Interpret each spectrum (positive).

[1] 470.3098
56.0499 8 C3H6N+
60.0449 6 C2H6NO+
70.0654 68 C4H8N+
72.0810 61 C4H10N+
74.0603 12 C3H8NO+
81.0336 8 C5H5O+
84.0445 19 C4H6NO+
84.0809 48 C5H10N+
86.0965 47 C5H12N+
87.0553 7 C3H7N2O+
102.0548 12 C4H8NO2+
110.0712 23 C5H8N3+
112.0868 7 C5H10N3+
113.0709 6 C5H9N2O+
115.0866 11 C5H11N2O+
116.0704 37 C5H10NO2+
120.0807 24
129.1021 32
130.0864 9
136.0754 12 C8H10NO+
176.0567 6 C7H6N5O+
185.1038 6 C7H13N4O2+
197.1284 9 C10H17N2O2+
211.1556 9 C10H19N4O+
215.1385 10 C10H19N2O3+
229.1543 15 C11H21N2O3+
239.1500 83 C11H19N4O2+
240.1543 10
256.1766 28 C11H22N5O2+
295.0929 28
296.0959 6
338.2174 6 C16H28N5O3+
341.0994 9
355.2444 6 C16H31N6O3+
373.2557 6 C16H33N6O4+
470.3085 100 precursor
Annotation?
C21H40N7O5+; most likely C21H39N7O5 as [M+H]+. No structure assigned. (p = 0.95). Elutes at 98 s.
Candidates for C21H39N7O5 [M+H]+, with the chance of each: 0.15 CC(C)C(N)C(=O)NC(CCCNC(=N)N)C(=O)NC(C(=O)N1CCCC1C(=O)O)C(C)C (in silico); 0.85 none of these

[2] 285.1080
70.0654 22 C4H8N+
72.0810 12 C4H10N+
84.0809 21 C5H10N+
86.0965 29 C5H12N+
110.0713 4
116.0706 100 C5H10NO2+
120.0807 5
128.1069 5 C7H14NO+
129.1021 5
130.0862 8
133.0316 8
134.0963 56 C9H12N+
135.0998 6
143.1178 36
171.1128 6 C8H15N2O2+
173.1283 2
178.0863 3
197.1283 20 C10H17N2O2+
198.1320 3
239.1017 3
What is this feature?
C12H17N2O6+ fits the precursor and fragments; [M+H]+ of C12H16N2O6. Structure not assigned. Elutes at 100 s.

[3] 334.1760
56.0500 3
60.0448 4 C2H6NO+
70.0654 37 C4H8N+
72.0811 17 C4H10N+
74.0603 4 C3H8NO+
84.0444 8 C4H6NO+
84.0809 22 C5H10N+
86.0965 52 C5H12N+
102.0549 3
104.0529 3
110.0712 8 C5H8N3+
116.0706 100 C5H10NO2+
117.0740 4
120.0807 58
121.0840 4
128.0707 3
129.1022 10
130.0652 7 C9H8N+
130.0862 4
136.0756 4 C8H10NO+
150.0583 5
157.1336 22 C8H17N2O+
173.1285 11 C8H17N2O2+
174.1319 9
185.1283 5 C9H17N2O2+
187.1076 15 C8H15N2O3+
188.0706 10 C11H10NO2+
191.1178 17 C11H15N2O+
200.0705 9 C12H10NO2+
202.0862 4 C12H12NO2+
205.0969 3
219.1128 7 C12H15N2O2+
270.1234 4 C15H16N3O2+
299.1383 7 C17H19N2O3+
316.1298 4
334.1753 5 precursor
Annotation?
The ion is C17H24N3O4+. This ion alone may not settle the call. (p = 0.90). Elutes at 102 s.

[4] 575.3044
56.0499 11 C3H6N+
60.0448 7 C2H6NO+
70.0654 67 C4H8N+
72.0810 51 C4H10N+
74.0603 10 C3H8NO+
81.0336 6 C5H5O+
84.0444 29 C4H6NO+
84.0808 46 C5H10N+
86.0965 100 C5H12N+
88.0394 6 C3H6NO2+
101.0709 13 C4H9N2O+
102.0549 18 C4H8NO2+
104.0528 5
110.0713 21 C5H8N3+
116.0705 25 C5H10NO2+
118.0859 6 C5H12NO2+
120.0807 13
129.0658 8 C5H9N2O2+
129.1021 28
130.0500 7 C5H8NO3+
130.0862 7
132.1017 7 C6H14NO2+
136.0757 11 C8H10NO+
143.1175 7 C7H15N2O+
156.0770 7 C6H10N3O2+
171.1130 6 C8H15N2O2+
173.1283 13 C8H17N2O2+
183.1126 8 C9H15N2O2+
185.1643 7 C10H21N2O+
187.1073 10 C8H15N2O3+
200.1393 6 C9H18N3O2+
201.1235 15 C9H17N2O3+
213.1230 9 C10H17N2O3+
215.1392 14 C10H19N2O3+
217.0821 6
229.1187 7
What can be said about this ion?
The ion is C24H43N6O10+. Class: Carboxylic acids and derivatives. (p = 0.98). Elutes at 114 s.

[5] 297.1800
70.0654 10 C4H8N+
72.0811 5 C4H10N+
80.0496 10 C5H6N+
84.0809 12 C5H10N+
86.0965 12 C5H12N+
101.0597 5 C5H9O2+
110.0712 2
116.0706 4
120.0808 7
123.0552 2
129.1022 4
134.0963 4
136.0759 2
180.1019 100 C10H14NO2+
181.1053 12
197.1284 2
297.1801 60 precursor
Best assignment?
Tentative composition C15H25N2O4+. This ion alone may not settle the call. (p = 0.73). Elutes at 115 s.

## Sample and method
Sample origin: Mus musculus
MS platform: Q Exactive
Study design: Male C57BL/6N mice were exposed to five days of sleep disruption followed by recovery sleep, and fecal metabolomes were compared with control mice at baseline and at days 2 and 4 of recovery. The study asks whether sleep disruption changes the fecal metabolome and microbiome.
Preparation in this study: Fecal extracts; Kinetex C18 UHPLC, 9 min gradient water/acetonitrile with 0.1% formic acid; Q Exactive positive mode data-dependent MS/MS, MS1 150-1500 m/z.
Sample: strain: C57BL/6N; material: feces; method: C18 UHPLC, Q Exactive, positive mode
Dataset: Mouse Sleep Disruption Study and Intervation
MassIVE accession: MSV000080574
